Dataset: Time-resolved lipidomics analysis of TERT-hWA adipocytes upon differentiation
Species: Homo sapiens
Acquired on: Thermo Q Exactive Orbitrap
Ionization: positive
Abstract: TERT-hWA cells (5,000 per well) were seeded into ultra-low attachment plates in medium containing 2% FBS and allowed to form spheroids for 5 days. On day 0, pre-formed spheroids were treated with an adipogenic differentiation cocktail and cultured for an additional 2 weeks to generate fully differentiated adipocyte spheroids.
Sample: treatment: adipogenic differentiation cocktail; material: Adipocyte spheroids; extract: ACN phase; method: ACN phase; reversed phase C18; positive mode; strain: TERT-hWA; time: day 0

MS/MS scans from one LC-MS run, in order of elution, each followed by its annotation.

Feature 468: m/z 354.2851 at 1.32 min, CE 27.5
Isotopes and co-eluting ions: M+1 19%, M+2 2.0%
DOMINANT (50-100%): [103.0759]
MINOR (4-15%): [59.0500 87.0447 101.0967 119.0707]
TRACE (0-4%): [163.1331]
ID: C17H40NO6+; most likely C17H36O6 as [M+NH4]+. No structure assigned. Class: Organooxygen compounds. (p = 0.95).
Structure candidates for C17H36O6 [M+NH4]+, most likely first: CCCCOCCOCCOCOCCOCCOCCCC, p=0.33 | not listed, p=0.67
Annotated peaks: 59.0500: C3H7O+ | 87.0447: C4H7O2+ | 101.0967: C6H13O+ | 103.0759: C5H11O2+ | 119.0707: C5H11O3+

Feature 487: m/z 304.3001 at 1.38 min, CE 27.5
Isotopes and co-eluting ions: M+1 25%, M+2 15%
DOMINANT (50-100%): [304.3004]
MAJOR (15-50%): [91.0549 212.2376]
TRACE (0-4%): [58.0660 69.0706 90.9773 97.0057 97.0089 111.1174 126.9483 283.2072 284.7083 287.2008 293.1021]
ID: [M]+ of C21H38N: Benzododecinium, CCCCCCCCCCCC[N+](C)(C)Cc1ccccc1, or an isomer much like it. Class: Benzene and substituted derivatives. (p = 0.93).
Structure candidates for C21H38N [M]+, most likely first: Benzododecinium, CCCCCCCCCCCC[N+](C)(C)Cc1ccccc1, p=0.93 | not listed, p=0.07
Annotated peaks: 58.0660: C3H8N+ | 69.0706: C5H9+ | 91.0549: C7H7+ | 111.1174: C8H15+ (loss of C13H23N) | 212.2376: C14H30N+ (loss of C7H8) | 304.3004: C21H38N+ precursor

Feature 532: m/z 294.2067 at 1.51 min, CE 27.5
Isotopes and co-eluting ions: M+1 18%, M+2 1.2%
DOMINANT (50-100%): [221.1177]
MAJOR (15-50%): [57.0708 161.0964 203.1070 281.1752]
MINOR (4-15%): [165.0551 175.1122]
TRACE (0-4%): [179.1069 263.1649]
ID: Composition C17H28NO3+; not identified further. Class: Benzene and substituted derivatives. (p = 1.00).
Annotated peaks: 57.0708: C4H9+ | 161.0964: C11H13O+ (loss of C6H15NO2) | 165.0551: C9H9O3+ (loss of C8H19N) | 175.1122: C12H15O+ (loss of C5H13NO2) | 221.1177: C13H17O3+ (loss of C4H11N)

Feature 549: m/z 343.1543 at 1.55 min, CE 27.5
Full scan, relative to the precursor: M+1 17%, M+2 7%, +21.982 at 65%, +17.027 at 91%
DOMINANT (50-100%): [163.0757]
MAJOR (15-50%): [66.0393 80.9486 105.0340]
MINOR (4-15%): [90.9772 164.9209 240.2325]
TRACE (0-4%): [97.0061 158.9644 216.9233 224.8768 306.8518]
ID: Composition C20H23O5+; not identified further. Another ion of the same compound would help confirm this. (p = 0.91).
Annotated peaks: 105.0340: C7H5O+ | 163.0757: C10H11O2+ (loss of C10H12O3)

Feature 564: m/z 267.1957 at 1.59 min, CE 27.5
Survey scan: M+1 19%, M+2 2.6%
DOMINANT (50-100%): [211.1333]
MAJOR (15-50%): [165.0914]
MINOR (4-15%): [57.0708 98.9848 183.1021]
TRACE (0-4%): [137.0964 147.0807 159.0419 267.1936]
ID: Composition C16H27O3+; not identified further. (p = 0.99).
Annotated peaks: 57.0708: C4H9+ | 165.0914: C10H13O2+ (loss of C6H14O) | 183.1021: C10H15O3+ (loss of C6H12) | 211.1333: C12H19O3+ (loss of C4H8) | 267.1936: C16H27O3+ precursor

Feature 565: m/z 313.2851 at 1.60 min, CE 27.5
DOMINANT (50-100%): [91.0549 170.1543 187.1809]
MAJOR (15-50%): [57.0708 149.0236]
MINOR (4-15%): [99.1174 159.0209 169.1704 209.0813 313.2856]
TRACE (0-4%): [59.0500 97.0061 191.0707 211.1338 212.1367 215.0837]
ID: C18H37N2O2+; most likely C18H36N2O2 as [M+H]+. No structure assigned. (p = 0.98).
Annotated peaks: 57.0708: C4H9+ | 91.0549: C7H7+ | 99.1174: C7H15+ | 169.1704: C10H21N2+ (loss of C8H16O2) | 170.1543: C10H20NO+ (loss of C8H17NO) | 187.1809: C10H23N2O+ (loss of C8H14O) | 313.2856: C18H37N2O2+ precursor

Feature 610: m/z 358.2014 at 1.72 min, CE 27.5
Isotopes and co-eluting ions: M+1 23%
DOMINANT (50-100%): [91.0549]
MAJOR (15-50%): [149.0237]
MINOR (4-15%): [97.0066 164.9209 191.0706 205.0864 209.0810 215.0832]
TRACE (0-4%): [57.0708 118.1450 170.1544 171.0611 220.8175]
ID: C21H28NO4+; most likely C21H24O4 as [M+NH4]+. No structure assigned. Class: Benzene and substituted derivatives. (p = 0.97).
Structure candidates for C21H24O4 [M+NH4]+, most likely first: 1-O-butyl 2-O-(1-phenylpropyl) benzene-1,2-dicarboxylate, CCCCOC(=O)c1ccccc1C(=O)OC(CC)c1ccccc1, p=0.11 | 1-O-butyl 2-O-(3-phenylpropyl) benzene-1,2-dicarboxylate, CCCCOC(=O)c1ccccc1C(=O)OCCCc1ccccc1, p=0.06 | 1-O-butyl 3-O-(3-phenylpropyl) benzene-1,3-dicarboxylate, CCCCOC(=O)c1cccc(C(=O)OCCCc2ccccc2)c1, p=0.03 | not listed, p=0.80
Annotated peaks: 91.0549: C7H7+ | 149.0237: C8H5O3+ | 191.0706: C11H11O3+ (loss of C10H17NO) | 205.0864: C12H13O3+ (loss of C9H15NO) | 209.0810: C11H13O4+ (loss of C10H15N)

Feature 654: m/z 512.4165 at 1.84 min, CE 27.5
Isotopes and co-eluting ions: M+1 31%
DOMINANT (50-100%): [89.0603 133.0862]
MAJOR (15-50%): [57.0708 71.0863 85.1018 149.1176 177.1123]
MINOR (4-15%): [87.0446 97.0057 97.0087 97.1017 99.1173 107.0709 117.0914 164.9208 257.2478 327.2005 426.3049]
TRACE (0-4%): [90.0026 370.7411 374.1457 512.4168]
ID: C26H58NO8+; most likely C26H54O8 as [M+NH4]+. No structure assigned. Class: Organooxygen compounds. (p = 0.91).
Structure candidates for C26H54O8 [M+NH4]+, most likely first: Dodecylheptaglycol, CCCCCCCCCCCCOCCOCCOCCOCCOCCOCCOCCO, p=0.32 | CCCCCCCCCCC(C)OCCOCCOCCOCCOCCOCCOCCO (in silico), p=0.04 | not listed, p=0.64
Annotated peaks: 57.0708: C4H9+ | 71.0863: C5H11+ | 85.1018: C6H13+ | 87.0446: C4H7O2+ | 89.0603: C4H9O2+ | 97.1017: C7H13+ | 99.1173: C7H15+ | 107.0709: C4H11O3+ | 117.0914: C6H13O2+ | 133.0862: C6H13O3+ | 149.1176: C7H17O3+ | 177.1123: C8H17O4+ | 257.2478: C16H33O2+ | 512.4168: C26H58NO8+ precursor

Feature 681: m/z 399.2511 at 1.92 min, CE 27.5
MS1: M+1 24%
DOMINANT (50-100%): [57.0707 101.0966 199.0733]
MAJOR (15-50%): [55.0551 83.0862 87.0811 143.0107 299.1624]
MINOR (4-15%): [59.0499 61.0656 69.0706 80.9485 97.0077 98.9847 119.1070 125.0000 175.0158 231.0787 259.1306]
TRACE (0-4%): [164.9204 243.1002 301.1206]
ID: [M+H]+ of C18H39O7P: Tri(butoxyethyl)phosphate, CCCCOCCOP(=O)(OCCOCCCC)OCCOCCCC. Class: Organic phosphoric acids and derivatives. (p = 0.95).
Structure candidates for C18H39O7P [M+H]+, most likely first: Tri(butoxyethyl)phosphate, CCCCOCCOP(=O)(OCCOCCCC)OCCOCCCC, p=0.95 | not listed, p=0.05
Annotated peaks: 55.0551: C4H7+ | 57.0707: C4H9+ (piece *CCCC) | 59.0499: C3H7O+ | 61.0656: C3H9O+ | 69.0706: C5H9+ | 83.0862: C6H11+ | 87.0811: C5H11O+ (piece *COCCCC) | 98.9847: H4O4P+ | 101.0966: C6H13O+ (piece *CCOCCCC) | 119.1070: C6H15O2+ (piece *OCCOCCCC) | 125.0000: C2H6O4P+ | 143.0107: C2H8O5P+ | 175.0158: C6H8O4P+ | 199.0733: C6H16O5P+ | 259.1306: C9H24O6P+ (loss of C9H16O) | 299.1624: C12H28O6P+ (piece *OP(=O)(OCCOCCCC)OCCOCCCC)

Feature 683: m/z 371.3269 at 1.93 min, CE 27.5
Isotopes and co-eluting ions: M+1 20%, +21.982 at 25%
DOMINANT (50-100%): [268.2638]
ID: Composition C21H43N2O3+; not identified further. (p = 0.97).
Annotated peaks: 268.2638: C17H34NO+ (loss of C4H9NO2)

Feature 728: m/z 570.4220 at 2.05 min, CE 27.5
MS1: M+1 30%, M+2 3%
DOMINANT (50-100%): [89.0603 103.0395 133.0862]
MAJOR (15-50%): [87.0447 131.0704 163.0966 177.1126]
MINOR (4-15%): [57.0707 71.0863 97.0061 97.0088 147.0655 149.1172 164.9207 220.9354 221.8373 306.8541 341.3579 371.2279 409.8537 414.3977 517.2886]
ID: C28H60NO10+; most likely C28H56O10 as [M+NH4]+. No structure assigned. Class: Carboxylic acids and derivatives. (p = 0.95).
Structure candidates for C28H56O10 [M+NH4]+, most likely first: CCCCCCCCCCCCOC(=O)COCCOCCOCCOCCOCCOCCOCCO (in silico), p=0.12 | CCCCCCCCCCCCOCCOCCOCCOCCOCCOCCOCCOCC(=O)O, p=0.05 | not listed, p=0.83
Annotated peaks: 57.0707: C4H9+ | 71.0863: C5H11+ | 87.0447: C4H7O2+ | 89.0603: C4H9O2+ | 103.0395: C4H7O3+ | 131.0704: C6H11O3+ | 133.0862: C6H13O3+ | 147.0655: C6H11O4+ | 149.1172: C7H17O3+ | 163.0966: C7H15O4+ | 177.1126: C8H17O4+ | 371.2279: C16H35O9+ (loss of C12H25NO)

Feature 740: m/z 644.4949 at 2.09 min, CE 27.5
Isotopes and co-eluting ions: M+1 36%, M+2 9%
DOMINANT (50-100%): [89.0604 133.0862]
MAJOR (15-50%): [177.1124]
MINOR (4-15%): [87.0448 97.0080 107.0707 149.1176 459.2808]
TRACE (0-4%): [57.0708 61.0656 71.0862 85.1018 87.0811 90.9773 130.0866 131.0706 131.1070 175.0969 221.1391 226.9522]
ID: C32H70NO11+; most likely C32H66O11 as [M+NH4]+. No structure assigned. Class: Organooxygen compounds. (p = 0.88).
Structure candidates for C32H66O11 [M+NH4]+, most likely first: CCCCCCCCCCCCOCCOCCOCCOCCOCCOCCOCCOCCOCCOCCO, p=0.37 | CC(C)CC(C)CC(CC(C)C)OCCOCCOCCOCCOCCOCCOCCOCCOCCOCCO, p=0.06 | CCCCCCCCCCC(C)OCCOCCOCCOCCOCCOCCOCCOCCOCCOCCO (in silico), p=0.04 | not listed, p=0.53
Annotated peaks: 87.0448: C4H7O2+ | 89.0604: C4H9O2+ | 107.0707: C4H11O3+ | 133.0862: C6H13O3+ | 149.1176: C7H17O3+ | 177.1124: C8H17O4+ | 459.2808: C20H43O11+ (loss of C12H27N)

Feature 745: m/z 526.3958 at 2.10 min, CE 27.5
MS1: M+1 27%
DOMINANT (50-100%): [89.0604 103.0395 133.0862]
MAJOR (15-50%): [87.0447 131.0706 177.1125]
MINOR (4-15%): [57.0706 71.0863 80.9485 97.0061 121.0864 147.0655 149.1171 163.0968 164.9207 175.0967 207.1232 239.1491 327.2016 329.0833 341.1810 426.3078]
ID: C26H56NO9+; most likely C26H52O9 as [M+NH4]+. No structure assigned. (p = 0.93).
Annotated peaks: 57.0706: C4H9+ | 71.0863: C5H11+ | 87.0447: C4H7O2+ | 89.0604: C4H9O2+ | 103.0395: C4H7O3+ | 121.0864: C5H13O3+ | 131.0706: C6H11O3+ | 133.0862: C6H13O3+ | 147.0655: C6H11O4+ | 149.1171: C7H17O3+ | 163.0968: C7H15O4+ | 175.0967: C8H15O4+ | 177.1125: C8H17O4+ | 207.1232: C9H19O5+ | 239.1491: C10H23O6+ | 327.2016: C14H31O8+ (loss of C12H25NO) | 341.1810: C14H29O9+ (loss of C12H27N) | 426.3078: C20H44NO8+ (loss of C6H12O)

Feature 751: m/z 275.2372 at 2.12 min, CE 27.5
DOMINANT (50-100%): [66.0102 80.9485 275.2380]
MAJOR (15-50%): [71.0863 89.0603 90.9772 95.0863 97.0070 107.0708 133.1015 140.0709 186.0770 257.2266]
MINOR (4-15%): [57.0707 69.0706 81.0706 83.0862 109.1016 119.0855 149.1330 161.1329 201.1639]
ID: Composition C19H31O+; not identified further. (p = 0.99).
Annotated peaks: 57.0707: C4H9+ | 66.0102: C4H2O+• | 69.0706: C5H9+ | 71.0863: C5H11+ | 81.0706: C6H9+ (loss of C13H22O) | 83.0862: C6H11+ (loss of C13H20O) | 95.0863: C7H11+ (loss of C12H20O) | 109.1016: C8H13+ (loss of C11H18O) | 119.0855: C9H11+ (loss of C10H20O) | 133.1015: C10H13+ (loss of C9H18O) | 149.1330: C11H17+ (loss of C8H14O) | 161.1329: C12H17+ (loss of C7H14O) | 201.1639: C15H21+ (loss of C4H10O) | 257.2266: C19H29+ (loss of H2O) | 275.2380: C19H31O+ precursor

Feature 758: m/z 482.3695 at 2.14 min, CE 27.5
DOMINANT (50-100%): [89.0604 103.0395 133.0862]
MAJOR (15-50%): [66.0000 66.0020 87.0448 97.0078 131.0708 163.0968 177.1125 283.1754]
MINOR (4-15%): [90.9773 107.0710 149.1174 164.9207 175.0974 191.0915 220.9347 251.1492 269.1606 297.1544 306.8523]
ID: C24H52NO8+; most likely C24H48O8 as [M+NH4]+. No structure assigned. Class: Carboxylic acids and derivatives. (p = 0.96).
Structure candidates for C24H48O8 [M+NH4]+, most likely first: 3,6,9,12,15,18-Hexaoxatriacontanoic acid, CCCCCCCCCCCCOCCOCCOCCOCCOCCOCC(=O)O, p=0.16 | CCCCCCCCCCCCOC(=O)COCCOCCOCCOCCOCCO (in silico), p=0.08 | not listed, p=0.76
Annotated peaks: 87.0448: C4H7O2+ | 89.0604: C4H9O2+ | 103.0395: C4H7O3+ | 107.0710: C4H11O3+ | 131.0708: C6H11O3+ | 133.0862: C6H13O3+ | 149.1174: C7H17O3+ | 163.0968: C7H15O4+ | 175.0974: C8H15O4+ | 177.1125: C8H17O4+ | 191.0915: C8H15O5+ | 251.1492: C11H23O6+ | 269.1606: C11H25O7+ | 283.1754: C12H27O7+ (loss of C12H25NO) | 297.1544: C12H25O8+ (loss of C12H27N)

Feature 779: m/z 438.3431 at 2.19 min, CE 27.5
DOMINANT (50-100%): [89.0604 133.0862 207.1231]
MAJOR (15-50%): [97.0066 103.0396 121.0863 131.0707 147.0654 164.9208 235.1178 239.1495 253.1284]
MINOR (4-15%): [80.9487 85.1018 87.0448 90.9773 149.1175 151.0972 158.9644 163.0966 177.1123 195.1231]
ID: C22H48NO7+; most likely C22H44O7 as [M+NH4]+. No structure assigned. Class: Carboxylic acids and derivatives. (p = 0.93).
Structure candidates for C22H44O7 [M+NH4]+, most likely first: 3,6,9,12,15-Pentaoxaheptacosanoicacid, CCCCCCCCCCCCOCCOCCOCCOCCOCC(=O)O, p=0.15 | CCCCCCCCCCCCOC(=O)COCCOCCOCCOCCO (in silico), p=0.04 | not listed, p=0.81
Annotated peaks: 85.1018: C6H13+ | 87.0448: C4H7O2+ | 89.0604: C4H9O2+ | 103.0396: C4H7O3+ | 121.0863: C5H13O3+ | 131.0707: C6H11O3+ | 133.0862: C6H13O3+ | 147.0654: C6H11O4+ | 149.1175: C7H17O3+ | 151.0972: C6H15O4+ | 163.0966: C7H15O4+ | 177.1123: C8H17O4+ | 195.1231: C8H19O5+ | 207.1231: C9H19O5+ | 235.1178: C10H19O6+ | 239.1495: C10H23O6+ (loss of C12H25NO) | 253.1284: C10H21O7+ (loss of C12H27N)

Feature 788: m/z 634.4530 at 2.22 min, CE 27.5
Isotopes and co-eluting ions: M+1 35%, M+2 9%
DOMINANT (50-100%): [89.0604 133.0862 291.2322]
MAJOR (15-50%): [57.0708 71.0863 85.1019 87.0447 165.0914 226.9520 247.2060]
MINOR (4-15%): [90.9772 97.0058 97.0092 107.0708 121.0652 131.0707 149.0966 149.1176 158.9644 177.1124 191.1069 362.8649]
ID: C33H60O10, [M+NH4]+: Nonoxynol-9 or an isomer (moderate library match). C(COc1ccc(CCCCCCCCC)cc1)OCCOCCOCCOCCOCCOCCOCCOCCO. Class: Phenol ethers.
Annotated peaks: 57.0708: C4H9+ | 71.0863: C5H11+ | 85.1019: C6H13+ | 87.0447: C4H7O2+ | 89.0604: C4H9O2+ | 107.0708: C4H11O3+ | 121.0652: C8H9O+ | 131.0707: C6H11O3+ | 133.0862: C6H13O3+ | 149.0966: C10H13O+ | 165.0914: C10H13O2+ | 177.1124: C8H17O4+ | 191.1069: C12H15O2+ | 247.2060: C17H27O+ | 291.2322: C19H31O2+

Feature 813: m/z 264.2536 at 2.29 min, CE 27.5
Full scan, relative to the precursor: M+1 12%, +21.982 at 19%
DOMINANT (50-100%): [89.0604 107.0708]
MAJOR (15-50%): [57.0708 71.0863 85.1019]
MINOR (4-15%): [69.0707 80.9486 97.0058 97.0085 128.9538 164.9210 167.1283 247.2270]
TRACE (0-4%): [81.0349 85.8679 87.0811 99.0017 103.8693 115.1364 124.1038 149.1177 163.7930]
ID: C14H34NO3+; most likely C14H30O3 as [M+NH4]+. No structure assigned. Class: Organooxygen compounds. (p = 0.97).
Structure candidates for C14H30O3 [M+NH4]+, most likely first: 2-(2-decoxyethoxy)ethanol, CCCCCCCCCCOCCOCCO, p=0.49 | 2-[2-(8-methylnonoxy)ethoxy]ethanol, CC(C)CCCCCCCOCCOCCO, p=0.09 | 2-[2-(7-methylnonoxy)ethoxy]ethanol, CCC(C)CCCCCCOCCOCCO, p=0.05 | 2-[2-(3-methylnonoxy)ethoxy]ethanol, CCCCCCC(C)CCOCCOCCO, p=0.04 | not listed, p=0.33
Annotated peaks: 57.0708: C4H9+ | 69.0707: C5H9+ (loss of C9H25NO3) | 71.0863: C5H11+ (loss of C9H23NO3) | 85.1019: C6H13+ (loss of C8H21NO3) | 107.0708: C4H11O3+ (loss of C10H23N) | 247.2270: C14H31O3+ (loss of NH3)

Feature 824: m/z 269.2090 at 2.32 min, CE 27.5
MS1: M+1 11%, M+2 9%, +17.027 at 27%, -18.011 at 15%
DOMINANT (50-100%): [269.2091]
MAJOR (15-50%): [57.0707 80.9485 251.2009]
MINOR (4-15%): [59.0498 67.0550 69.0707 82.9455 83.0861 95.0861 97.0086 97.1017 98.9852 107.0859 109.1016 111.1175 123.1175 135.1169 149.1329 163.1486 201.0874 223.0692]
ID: C14H30NaO3+; most likely C14H30O3 as [M+Na]+. No structure assigned. Class: Organooxygen compounds. Another ion of the same compound would help confirm this. (p = 0.91).
Annotated peaks: 57.0707: C4H9+ | 59.0498: C3H7O+ | 67.0550: C5H7+ | 69.0707: C5H9+ | 83.0861: C6H11+ (loss of C8H19NaO3) | 95.0861: C7H11+ (loss of C7H19NaO3) | 97.1017: C7H13+ (loss of C7H17NaO3) | 107.0859: C8H11+ (loss of C6H19NaO3) | 109.1016: C8H13+ (loss of C6H17NaO3) | 111.1175: C8H15+ (loss of C6H15NaO3) | 123.1175: C9H15+ (loss of C5H15NaO3) | 135.1169: C10H15+ (loss of C4H15NaO3) | 149.1329: C11H17+ (loss of C3H13NaO3) | 163.1486: C12H19+ (loss of C2H11NaO3) | 269.2091: C14H30NaO3+ precursor

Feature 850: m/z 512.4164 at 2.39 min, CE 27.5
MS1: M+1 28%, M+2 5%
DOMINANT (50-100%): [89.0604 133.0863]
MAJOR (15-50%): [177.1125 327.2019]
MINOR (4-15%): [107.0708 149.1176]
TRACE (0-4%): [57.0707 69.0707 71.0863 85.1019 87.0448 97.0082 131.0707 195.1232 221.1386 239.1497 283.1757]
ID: C26H58NO8+; most likely C26H54O8 as [M+NH4]+. No structure assigned. Class: Organooxygen compounds. (p = 0.94).
Structure candidates for C26H54O8 [M+NH4]+, most likely first: Dodecylheptaglycol, CCCCCCCCCCCCOCCOCCOCCOCCOCCOCCOCCO, p=0.32 | CCCCCCCCCCC(C)OCCOCCOCCOCCOCCOCCOCCO (in silico), p=0.04 | not listed, p=0.64
Annotated peaks: 89.0604: C4H9O2+ | 107.0708: C4H11O3+ | 133.0863: C6H13O3+ | 149.1176: C7H17O3+ | 177.1125: C8H17O4+ | 327.2019: C14H31O8+ (loss of C12H27N)

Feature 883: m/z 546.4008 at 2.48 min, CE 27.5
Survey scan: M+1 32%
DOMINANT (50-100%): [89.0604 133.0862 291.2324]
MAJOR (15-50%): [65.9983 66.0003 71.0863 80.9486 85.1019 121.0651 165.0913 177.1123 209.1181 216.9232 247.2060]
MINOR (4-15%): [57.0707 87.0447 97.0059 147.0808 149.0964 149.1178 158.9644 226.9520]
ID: Composition C29H56NO8+; not identified further. Class: Phenol ethers. (p = 1.00).
Annotated peaks: 57.0707: C4H9+ | 71.0863: C5H11+ | 85.1019: C6H13+ | 87.0447: C4H7O2+ | 121.0651: C8H9O+ | 147.0808: C10H11O+ | 149.0964: C10H13O+ | 149.1178: C7H17O3+ | 165.0913: C10H13O2+ | 209.1181: C12H17O3+ | 247.2060: C17H27O+ | 291.2324: C19H31O2+

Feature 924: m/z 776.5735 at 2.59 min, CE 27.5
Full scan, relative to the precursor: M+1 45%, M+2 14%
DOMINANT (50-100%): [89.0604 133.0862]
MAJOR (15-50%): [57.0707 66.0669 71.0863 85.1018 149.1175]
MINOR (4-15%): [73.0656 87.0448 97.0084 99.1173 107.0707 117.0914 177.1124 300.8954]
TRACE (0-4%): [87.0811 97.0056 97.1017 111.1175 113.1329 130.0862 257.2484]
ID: C38H82NO14+; most likely C38H78O14 as [M+NH4]+. No structure assigned. Class: Organooxygen compounds. (p = 0.90).
Structure candidates for C38H78O14 [M+NH4]+, most likely first: CCCCCCCCCCCCOCCOCCOCCOCCOCCOCCOCCOCCOCCOCCOCCOCCOCCO, p=0.47 | not listed, p=0.53
Annotated peaks: 57.0707: C4H9+ | 71.0863: C5H11+ | 73.0656: C4H9O+ | 85.1018: C6H13+ | 87.0448: C4H7O2+ | 89.0604: C4H9O2+ | 99.1173: C7H15+ | 107.0707: C4H11O3+ | 117.0914: C6H13O2+ | 133.0862: C6H13O3+ | 149.1175: C7H17O3+ | 177.1124: C8H17O4+

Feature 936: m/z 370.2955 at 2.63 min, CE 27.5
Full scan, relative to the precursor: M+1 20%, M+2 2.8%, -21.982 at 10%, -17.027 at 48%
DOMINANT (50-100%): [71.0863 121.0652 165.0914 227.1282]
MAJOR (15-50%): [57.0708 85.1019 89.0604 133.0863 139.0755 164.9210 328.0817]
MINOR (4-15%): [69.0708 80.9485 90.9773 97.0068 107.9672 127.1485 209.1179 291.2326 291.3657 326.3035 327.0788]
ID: C21H40NO4+; most likely C21H36O4 as [M+NH4]+. No structure assigned. (p = 0.98).
Structure candidates for C21H36O4 [M+NH4]+, most likely first: CCCCCCC(C)(C)c1ccc(OCCOCCOCCO)cc1, p=0.30 | not listed, p=0.70
Annotated peaks: 57.0708: C4H9+ | 69.0708: C5H9+ | 71.0863: C5H11+ | 85.1019: C6H13+ | 121.0652: C8H9O+ | 127.1485: C9H19+ | 139.0755: C8H11O2+ | 165.0914: C10H13O2+ | 227.1282: C12H19O4+ (loss of C9H21N) | 291.2326: C19H31O2+ (loss of C2H9NO2)

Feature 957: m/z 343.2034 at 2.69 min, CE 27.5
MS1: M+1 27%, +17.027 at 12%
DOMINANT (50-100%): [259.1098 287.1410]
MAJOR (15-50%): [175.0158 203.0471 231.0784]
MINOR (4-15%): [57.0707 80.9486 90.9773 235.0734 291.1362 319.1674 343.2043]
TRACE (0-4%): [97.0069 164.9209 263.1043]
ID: C18H32O4P+; most likely C18H31O4P as [M+H]+. No structure assigned. (p = 0.97).
Structure candidates for C18H31O4P [M+H]+, most likely first: (2,4-ditert-butylphenyl) diethyl phosphate, CCOP(=O)(OCC)Oc1ccc(C(C)(C)C)cc1C(C)(C)C, p=0.33 | 2,6-ditert-butyl-4-diethoxyphosphorylphenol, CCOP(=O)(OCC)c1cc(C(C)(C)C)c(O)c(C(C)(C)C)c1, p=0.13 | not listed, p=0.54
Annotated peaks: 57.0707: C4H9+ | 175.0158: C6H8O4P+ (loss of C12H24) | 203.0471: C8H12O4P+ (loss of C10H20) | 231.0784: C10H16O4P+ (loss of C8H16) | 259.1098: C12H20O4P+ (loss of C6H12) | 287.1410: C14H24O4P+ (loss of C4H8) | 343.2043: C18H32O4P+ precursor

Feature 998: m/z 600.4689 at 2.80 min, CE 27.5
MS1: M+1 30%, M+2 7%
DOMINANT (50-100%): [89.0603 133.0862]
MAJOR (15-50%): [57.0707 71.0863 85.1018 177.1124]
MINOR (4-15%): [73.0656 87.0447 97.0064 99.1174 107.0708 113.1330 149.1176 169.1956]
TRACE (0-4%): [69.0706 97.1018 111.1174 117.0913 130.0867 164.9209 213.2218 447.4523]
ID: Neutral formula C30H62O10 ([M+NH4]+); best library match Polidocanol, SMILES CCCCCCCCCCCCOCCOCCOCCOCCOCCOCCOCCOCCOCCO. The spectrum does not place double bonds or branches. (Organic oxygen compounds > Organooxygen compounds).
Annotated peaks: 57.0707: C4H9+ | 69.0706: C5H9+ | 71.0863: C5H11+ | 73.0656: C4H9O+ | 85.1018: C6H13+ | 87.0447: C4H7O2+ | 89.0603: C4H9O2+ | 97.1018: C7H13+ | 99.1174: C7H15+ | 107.0708: C4H11O3+ | 111.1174: C8H15+ | 113.1330: C8H17+ | 117.0913: C6H13O2+ | 133.0862: C6H13O3+ | 169.1956: C12H25+ | 177.1124: C8H17O4+ | 213.2218: C14H29O+
